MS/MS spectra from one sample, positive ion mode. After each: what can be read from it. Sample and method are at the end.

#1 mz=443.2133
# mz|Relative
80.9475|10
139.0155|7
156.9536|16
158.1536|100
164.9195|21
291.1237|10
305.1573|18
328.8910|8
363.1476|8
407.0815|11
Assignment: No annotation. It comes off at 0.7 min.

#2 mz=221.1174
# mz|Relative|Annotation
72.0083|1|
98.9422|1|
121.0646|1|
133.0641|2|
133.1004|2|C10H13+
135.0790|1|
137.0588|4|C8H9O2+
147.0799|2|C10H11O+
151.1874|1|
159.0652|2|
159.1168|2|C12H15+
161.0593|2|C10H9O2+
161.0727|1|
161.0954|5|C11H13O+
163.1111|1|
163.8875|1|
165.0542|40|C9H9O3+
165.0903|2|C10H13O2+
168.0328|1|
175.0747|3|C11H11O2+
175.1114|5|C12H15O+
179.0690|2|C10H11O3+
179.1061|31|C11H15O2+
185.0238|1|
185.2221|1|
189.0548|1|
193.0850|2|C11H13O3+
193.1207|5|
197.9904|1|
203.0700|2|
203.1058|13|C13H15O2+
203.1430|2|
216.0009|2|
221.1156|100|C13H17O3+ (precursor)
Assignment: The ion is C13H17O3+. (p = 1.00). It comes off at 0.8 min.

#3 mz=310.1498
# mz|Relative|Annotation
74.0578|6|
74.0621|4|
84.0786|1|
87.0417|1|
98.0575|2|
103.0367|19|
103.0435|3|
116.0686|10|
126.0535|2|
130.0859|22|C6H12NO2+
144.0651|19|C6H10NO3+
148.0965|65|C6H14NO3+
150.0529|2|
155.0809|1|
158.0809|100|C7H12NO3+
186.0755|2|
190.1073|1|
192.0656|1|
193.8648|1|
200.0922|2|
213.1246|3|
218.1019|98|C9H16NO5+
224.0935|2|
236.1148|2|
242.1015|4|
250.0889|1|
251.0691|3|
260.1122|10|C11H18NO6+
278.0988|2|
278.1229|32|C11H20NO7+
292.0990|3|
292.1382|2|
293.1197|3|
Assignment: The ion is C12H24NO8+. (p = 0.97). It comes off at 0.9 min.

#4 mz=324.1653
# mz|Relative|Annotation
74.0597|3|
87.0438|4|
88.0754|2|
98.0596|3|
112.0754|2|
113.0591|1|
116.0704|4|C5H10NO2+
123.0436|1|
126.0906|1|
127.0387|2|
130.0860|39|C6H12NO2+
131.0701|3|
140.0699|1|
146.0809|6|C6H12NO3+
148.0966|4|
158.0809|3|
164.0703|2|
167.0333|2|
169.0488|1|
172.0965|2|
179.0691|1|
181.0496|3|
190.1072|5|C8H16NO4+
195.0651|1|
196.0957|1|
200.0916|2|
206.0799|1|
207.0646|1|
224.0911|4|C11H14NO4+
242.1016|6|C11H16NO5+
256.1170|4|C12H18NO5+
260.1125|16|C11H18NO6+
274.1284|12|C12H20NO6+
292.1387|100|C12H22NO7+
306.0999|2|
324.1675|26|C13H26NO8+ (precursor)
Assignment: The ion is C13H26NO8+. (p = 1.00). It comes off at 1.1 min.

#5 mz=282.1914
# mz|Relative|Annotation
70.0649|1|C4H8N+
88.0752|27|C4H10NO+
88.1117|1|
114.0909|1|
132.1015|2|C6H14NO2+
136.0614|1|
176.1269|1|
236.0906|1|
236.1287|1|
237.1240|1|
246.0769|1|
264.0471|1|
264.0840|2|
264.1251|1|
264.1799|9|C12H26NO5+
265.1164|1|
282.1918|100|C12H28NO6+ (precursor)
Assignment: Likely formula C12H27NO6 ([M+H]+, ion C12H28NO6+). (p = 0.94). It comes off at 1.1 min.
Ranked candidates for C12H27NO6 [M+H]+: 0.34 OCCNCCOCCOCCOCCOCCO; 0.09 OCCOCCOCCOCCN(CCO)CCO; 0.57 not listed

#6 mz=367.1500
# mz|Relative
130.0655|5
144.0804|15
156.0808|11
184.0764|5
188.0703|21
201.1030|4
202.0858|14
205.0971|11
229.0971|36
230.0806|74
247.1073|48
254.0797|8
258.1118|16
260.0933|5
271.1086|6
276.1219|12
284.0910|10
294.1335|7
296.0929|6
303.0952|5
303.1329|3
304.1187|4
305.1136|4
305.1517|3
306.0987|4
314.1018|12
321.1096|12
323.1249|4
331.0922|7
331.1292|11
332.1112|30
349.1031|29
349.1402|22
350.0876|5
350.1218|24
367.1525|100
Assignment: Unknown. It comes off at 1.2 min.

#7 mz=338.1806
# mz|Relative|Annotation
74.0596|4|C3H8NO+
84.0435|3|
86.0595|2|
88.0750|4|
98.0594|4|C5H8NO+
118.0859|14|C5H12NO2+
128.0704|3|
130.0858|29|C6H12NO2+
142.0857|5|C7H12NO2+
144.1011|12|C7H14NO2+
146.0807|5|C6H12NO3+
148.0956|3|
160.0963|58|C7H14NO3+
174.1114|3|
182.0809|3|
204.1227|7|C9H18NO4+
220.0945|3|
238.1069|4|
256.1175|5|C12H18NO5+
262.1649|3|
270.1328|4|C13H20NO5+
274.1278|6|C12H20NO6+
278.1081|4|
288.1430|21|C13H22NO6+
292.0807|5|
292.1228|4|
294.1705|5|
302.1001|3|
303.0938|3|
306.1538|100|C13H24NO7+
310.0890|3|
320.0752|7|
320.1167|13|
320.1552|4|
321.1069|6|
321.1447|3|
Assignment: Likely formula C14H27NO8 ([M+H]+, ion C14H28NO8+). (p = 0.97). It comes off at 1.3 min.

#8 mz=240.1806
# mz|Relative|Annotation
53.9723|1|
89.0592|24|C4H9O2+
107.0697|5|C4H11O3+
133.0855|30|
151.0959|6|C6H15O4+
166.0857|1|
177.1118|6|C8H17O4+
180.0641|2|
180.1007|2|
180.1378|1|
194.0796|3|
194.1167|1|
195.1222|100|C8H19O5+
204.1005|1|
208.0589|2|
208.0945|1|
222.0382|1|
222.0749|7|
222.1082|4|
222.1464|3|
Assignment: Likely formula C10H22O5 ([M+NH4]+, ion C10H26NO5+). (p = 0.94). It comes off at 1.4 min.
Ranked candidates for C10H22O5 [M+NH4]+: 0.43 3,6,9,12-Tetraoxatetradecan-1-ol, CCOCCOCCOCCOCCO; 0.57 not listed

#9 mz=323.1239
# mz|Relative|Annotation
73.9631|1|
85.9731|1|
93.0303|1|
122.0591|1|
177.9317|1|
188.1062|1|
230.7959|1|
235.1073|1|C12H15N2O3+
243.1119|1|C14H15N2O2+
243.1387|2|
244.0968|1|C14H14NO3+
245.0916|1|
259.1065|2|C14H15N2O3+
260.0916|1|C14H14NO4+
261.0860|1|
261.1223|3|C14H17N2O3+
261.1479|4|
262.1060|1|C14H16NO4+
263.1023|2|C13H15N2O4+
273.0872|1|
277.0825|1|
277.1175|5|C14H17N2O4+
277.1530|1|
278.1014|2|C14H16NO5+
279.0978|1|
279.1335|2|C14H19N2O4+
287.1024|4|C15H15N2O4+
288.0840|1|
291.0968|3|C14H15N2O5+
295.1286|2|C14H19N2O5+
305.0767|3|
305.1126|19|C15H17N2O5+
305.1477|3|
306.0966|2|C15H16NO6+
321.2258|1|
323.1230|100|C15H19N2O6+ (precursor)
Assignment: The ion is C15H19N2O6+. (p = 0.99). It comes off at 1.5 min.

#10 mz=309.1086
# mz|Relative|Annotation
86.0961|1|
192.1013|2|
197.0555|1|
202.0849|2|C12H12NO2+
217.0983|4|
220.0950|3|
221.1153|5|
235.1078|4|C12H15N2O3+
237.0869|2|C11H13N2O4+
246.0753|2|C13H12NO4+
247.1086|6|
248.0909|3|C13H14NO4+
249.0863|4|C12H13N2O4+
249.1222|2|
249.1469|2|
253.1429|4|
263.1027|12|C13H15N2O4+
263.1409|2|
264.0841|3|
264.1215|3|
265.1173|5|C13H17N2O4+
265.1555|2|
273.0859|4|C14H13N2O4+
273.1222|3|
274.0702|2|
277.0819|3|C13H13N2O5+
277.1487|2|
281.0769|2|C12H13N2O6+
281.1141|2|
281.1497|2|
291.0608|2|
291.0970|38|C14H15N2O5+
291.1329|21|
292.0812|3|C14H14NO6+
292.1188|5|
309.1075|100|C14H17N2O6+ (precursor)
Assignment: The ion is C14H17N2O6+. (p = 1.00). It comes off at 1.6 min.
Ranked candidates: 0.20 Indicaxanthin, O=C([O-])C1=CC(=CC=[N+]2CCCC2C(=O)O)CC(C(=O)O)N1 as [M+H]+; 0.04 O=C(O)C1=NC(C(=O)O)CC(C=CNC(CCCO)C(=O)O)=C1 as [M+H-H2O]+; 0.76 not listed

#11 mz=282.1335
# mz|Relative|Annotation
74.0218|1|
88.0736|1|
126.0521|1|
133.0837|1|
149.0958|3|C10H13O+
151.0751|5|C9H11O2+
160.0749|1|C10H10NO+
163.1096|1|
170.0794|1|
172.0587|1|
178.0861|3|C10H12NO2+
191.1064|5|C12H15O2+
194.1177|3|C11H16NO2+
206.0815|1|C11H12NO3+
209.1167|1|C12H17O3+
218.0810|1|
218.1175|1|C13H16NO2+
222.0756|1|
222.1116|2|C12H16NO3+
224.0914|11|C11H14NO4+
236.0957|1|
236.1278|22|C13H18NO3+
237.1305|1|
238.1070|1|
239.1504|2|
240.1223|4|C12H18NO4+
246.0761|1|
264.0839|3|
264.1200|3|
264.1452|1|
282.1343|100|C14H20NO5+ (precursor)
Assignment: Likely formula C14H19NO5 ([M+H]+, ion C14H20NO5+). (p = 0.97). It comes off at 1.7 min.

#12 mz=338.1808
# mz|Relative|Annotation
74.0598|3|
84.0439|4|C4H6NO+
87.0437|6|C4H7O2+
88.0752|2|
98.0597|4|
104.0703|3|
128.0700|4|C6H10NO2+
130.0859|51|C6H12NO2+
131.0697|2|
142.0859|3|
146.0808|20|C6H12NO3+
148.0964|5|C6H14NO3+
158.0807|2|
160.0964|10|C7H14NO3+
172.0962|6|C8H14NO3+
195.0648|4|
199.0593|2|
204.1228|10|C9H18NO4+
224.0914|4|
227.0905|2|
238.1069|3|
242.1017|2|
256.1171|5|C12H18NO5+
270.1321|2|
274.1281|8|C12H20NO6+
288.1437|18|C13H22NO6+
292.0804|3|
292.1162|3|
293.1133|2|
302.1063|2|
306.0995|3|
306.1541|100|C13H24NO7+
320.0755|3|
320.1173|9|
320.1582|3|
321.1087|4|
Assignment: Likely formula C14H27NO8 ([M+H]+, ion C14H28NO8+). (p = 0.96). It comes off at 1.9 min.

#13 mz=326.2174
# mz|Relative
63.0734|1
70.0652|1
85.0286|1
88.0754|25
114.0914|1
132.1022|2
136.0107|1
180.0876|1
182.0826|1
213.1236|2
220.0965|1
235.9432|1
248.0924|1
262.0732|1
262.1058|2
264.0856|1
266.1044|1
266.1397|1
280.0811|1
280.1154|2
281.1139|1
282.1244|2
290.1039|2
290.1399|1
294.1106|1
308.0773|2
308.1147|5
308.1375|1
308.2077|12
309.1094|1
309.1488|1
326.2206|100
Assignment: No confident match or formula. It comes off at 1.9 min.

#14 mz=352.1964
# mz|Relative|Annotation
74.0597|22|C3H8NO+
85.0280|2|
88.0752|11|C4H10NO+
98.0597|10|C5H8NO+
100.0753|2|
102.0546|2|
112.0753|25|C6H10NO+
114.0910|7|C6H12NO+
116.0704|4|C5H10NO2+
118.0859|100|C5H12NO2+
128.0704|2|
128.1068|6|C7H14NO+
130.0859|4|
132.1016|25|C6H14NO2+
142.0858|14|C7H12NO2+
144.1014|3|
155.0812|2|
156.1015|10|C8H14NO2+
160.0965|17|C7H14NO3+
174.1122|47|C8H16NO3+
197.0919|3|
218.1383|2|
288.0855|3|
289.1201|2|
292.0804|2|
302.1591|3|
306.0975|7|
306.1368|3|
307.1271|2|
316.0833|2|
316.1193|3|
317.1091|2|
320.1697|35|C14H26NO7+
334.0885|9|
334.1346|11|
335.1237|5|
Assignment: Likely formula C15H29NO8 ([M+H]+, ion C15H30NO8+). (p = 0.94). It comes off at 1.9 min.

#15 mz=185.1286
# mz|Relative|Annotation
100.0753|5|C5H10NO+
125.1071|36|C7H13N2+
126.0910|100|C7H12NO+
143.1176|29|C7H15N2O+
167.1174|2|
185.1281|86|C9H17N2O2+ (precursor)
Assignment: The ion is C9H17N2O2+. (p = 0.99). It comes off at 1.9 min.

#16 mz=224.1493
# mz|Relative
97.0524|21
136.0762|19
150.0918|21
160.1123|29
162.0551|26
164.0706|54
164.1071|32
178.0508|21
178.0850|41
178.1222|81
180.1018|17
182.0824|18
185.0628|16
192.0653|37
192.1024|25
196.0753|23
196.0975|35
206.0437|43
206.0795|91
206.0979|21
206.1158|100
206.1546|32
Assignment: Unknown. It comes off at 1.9 min.

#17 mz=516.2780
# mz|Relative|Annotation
83.0599|4|C4H7N2+
84.0439|18|C4H6NO+
86.0957|6|C5H12N+
101.0705|41|C4H9N2O+
116.0698|3|
128.0812|12|C5H10N3O+
129.0655|25|C5H9N2O2+
132.1010|7|C6H14NO2+
146.0918|26|C5H12N3O2+
195.0753|7|C9H11N2O3+
197.1280|17|C10H17N2O2+
211.1188|24|C9H15N4O2+
212.1028|23|C9H14N3O3+
222.0872|12|C10H12N3O3+
223.0710|10|C10H11N2O4+
229.1290|4|C9H17N4O3+
239.1133|87|C10H15N4O3+
240.0973|100|C10H14N3O4+
242.1494|48|C11H20N3O3+
243.1333|45|C11H19N2O4+
257.1236|42|C10H17N4O4+
260.1597|17|C11H22N3O4+
308.1589|5|C15H22N3O4+
323.1334|7|C14H19N4O5+
339.1731|4|
350.1420|6|
351.1291|25|
354.1636|11|C14H22N6O5+•
367.1714|25|C15H23N6O5+
368.1549|29|C15H22N5O6+
370.2055|7|
385.1805|14|
419.1917|19|C20H27N4O6+
481.2406|11|C21H33N6O7+
498.1938|4|
498.2655|29|C21H36N7O7+
Assignment: Likely formula C21H37N7O8 ([M+H]+, ion C21H38N7O8+). (p = 0.99). It comes off at 2.0 min.
Ranked candidates for C21H37N7O8 [M+H]+: 0.07 CC(C)CC(NC(=O)C(CCC(N)=O)NC(=O)C(CCC(N)=O)NC(=O)C(N)CCC(N)=O)C(=O)O (in silico); 0.05 CCC(C)C(NC(=O)C(CCC(N)=O)NC(=O)C(CCC(N)=O)NC(=O)C(N)CCC(N)=O)C(=O)O (in silico); 0.88 not listed

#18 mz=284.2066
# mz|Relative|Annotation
87.0438|2|
89.0593|40|C4H9O2+
107.0700|3|
127.0862|4|
130.0861|2|
133.0856|68|C6H13O3+
138.0545|2|
142.0862|1|
142.0974|1|
151.0961|11|C6H15O4+
155.0814|3|
166.0863|1|
177.1119|13|
195.1228|6|C8H19O5+
206.0805|2|
206.1168|2|
210.1128|2|
220.0611|1|
220.0949|4|
221.0793|2|
222.1125|2|
224.0896|3|
224.1281|2|
238.1052|7|
239.1485|100|C10H23O6+
240.0826|1|
242.1013|2|
248.0905|5|
248.1288|2|
252.0856|2|
252.1234|2|
266.0631|4|
266.1005|10|
266.1384|8|
266.1729|6|
267.1348|2|
Assignment: Likely formula C12H26O6 ([M+NH4]+, ion C12H30NO6+). Likely class: Organooxygen compounds. (p = 0.92). It comes off at 2.1 min.
Ranked candidates for C12H26O6 [M+NH4]+: 0.41 3,6,9,12,15-Pentaoxaheptadecan-1-ol, CCOCCOCCOCCOCCOCCO; 0.59 not listed

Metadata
Source given for the study: environmental samples
Mass spectrometer: LTQ Orbitrap Elite
Sample: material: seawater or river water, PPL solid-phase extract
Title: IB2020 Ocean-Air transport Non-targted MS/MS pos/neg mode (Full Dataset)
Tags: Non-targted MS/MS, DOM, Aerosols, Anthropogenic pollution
